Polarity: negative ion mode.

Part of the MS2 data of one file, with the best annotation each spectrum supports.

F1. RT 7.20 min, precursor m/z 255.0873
81.0351, int 428 <C5H5O->; 85.0665, int 225 <C5H9O->; 87.0458, int 97 <C4H7O2->; 95.0512, int 40; 109.0659, int 24; 123.0452, int 51 <C7H7O2->; 123.0816, int 59 <C8H11O->; 124.0531, int 242 <C7H8O2-•>; 149.0971, int 159 <C10H13O->; 152.0846, int 20; 167.1078, int 999 <C10H15O2->; 193.0871, int 198 <C11H13O3->; 211.0978, int 350 <C11H15O4->; 211.1608, int 41; 237.0768, int 63 <C12H13O5->; 255.0873, int 92 <precursor>
Likely formula C12H16O6 ([M-H]-, ion C12H15O6-).

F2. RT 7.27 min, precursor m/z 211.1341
80.9658, int 70; 81.0351, int 584 <C5H5O->; 85.0665, int 109 <C5H9O->; 95.0511, int 55 <C6H7O->; 113.0501, int 58; 120.0759, int 54; 123.0812, int 67 <C8H11O->; 124.0532, int 227 <C7H8O2-•>; 129.0563, int 71 <C6H9O3->; 149.0972, int 563 <C10H13O->; 153.0558, int 256 <C8H9O3->; 167.1079, int 999 <C10H15O2->; 168.1113, int 84; 200.0082, int 62; 211.1340, int 311 <precursor>
The ion is C12H19O3-.

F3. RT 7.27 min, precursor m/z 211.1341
80.9658, int 70; 81.0351, int 584 <C5H5O->; 85.0665, int 109 <C5H9O->; 95.0511, int 55 <C6H7O->; 113.0501, int 58; 120.0759, int 54; 123.0812, int 67 <C8H11O->; 124.0532, int 227 <C7H8O2-•>; 129.0563, int 71 <C6H9O3->; 149.0972, int 563 <C10H13O->; 153.0558, int 256 <C8H9O3->; 167.1079, int 999 <C10H15O2->; 168.1113, int 84; 200.0082, int 62; 211.1340, int 311 <precursor>
The ion is C12H19O3-.

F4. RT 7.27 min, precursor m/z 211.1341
80.9658, int 70; 81.0351, int 584 <C5H5O->; 85.0665, int 109 <C5H9O->; 95.0511, int 55 <C6H7O->; 113.0501, int 58; 120.0759, int 54; 123.0812, int 67 <C8H11O->; 124.0532, int 227 <C7H8O2-•>; 129.0563, int 71 <C6H9O3->; 149.0972, int 563 <C10H13O->; 153.0558, int 256 <C8H9O3->; 167.1079, int 999 <C10H15O2->; 168.1113, int 84; 200.0082, int 62; 211.1340, int 311 <precursor>
The ion is C12H19O3-.

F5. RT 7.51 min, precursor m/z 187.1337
79.9577, int 36; 80.9655, int 11; 107.0504, int 116 <C7H7O->; 141.1284, int 372 <C9H17O->; 142.1317, int 10; 154.9473, int 32; 168.9627, int 25; 169.1234, int 8; 187.1337, int 999 <precursor>
The ion is C10H19O3-. Class: Fatty Acyls.

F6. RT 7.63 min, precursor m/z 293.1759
220.1468, int 220 <C14H20O2-•>; 221.1546, int 804 <C14H21O2->; 232.9245, int 64; 236.1053, int 999 <C13H16O4-•>; 293.1758, int 84 <precursor>
Likely formula C17H26O4 ([M-H]-, ion C17H25O4-).
Chance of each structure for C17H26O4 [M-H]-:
CC(C)(C)C1=CC(O)(CCC(=O)O)C=C(C(C)(C)C)C1=O: 0.37
CCOC(=O)C1=CC(O)(C(C)(C)C)C(=O)C(C(C)(C)C)=C1: 0.04
(3,5-ditert-butyl-4-hydroxyphenyl) 3-hydroxypropanoate, CC(C)(C)c1cc(OC(=O)CCO)cc(C(C)(C)C)c1O: 0.04
something else: 0.55

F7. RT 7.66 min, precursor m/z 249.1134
87.0460, int 40 <C4H7O2->; 124.8579, int 34; 134.0381, int 41 <C8H6O2-•>; 148.9710, int 31; 150.9990, int 31; 163.0767, int 312 <C10H11O2->; 167.1081, int 208 <C10H15O2->; 202.0495, int 34; 249.1136, int 999 <precursor>
The ion is C14H17O4-.

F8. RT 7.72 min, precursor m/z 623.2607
153.0557, int 29; 199.0877, int 27; 211.0613, int 182 <C10H11O5->; 317.1298, int 34; 329.1299, int 29; 334.1332, int 35; 346.1324, int 27; 349.1555, int 35; 361.1560, int 55 <C22H21N2O3->; 366.1581, int 34; 378.1578, int 37; 381.1819, int 45 <C22H25N2O4->; 396.1684, int 32; 411.1926, int 999 <C23H27N2O5->; 412.1962, int 52; 623.2612, int 97 <precursor>
Likely formula C33H40N2O10 ([M-H]-, ion C33H39N2O10-).
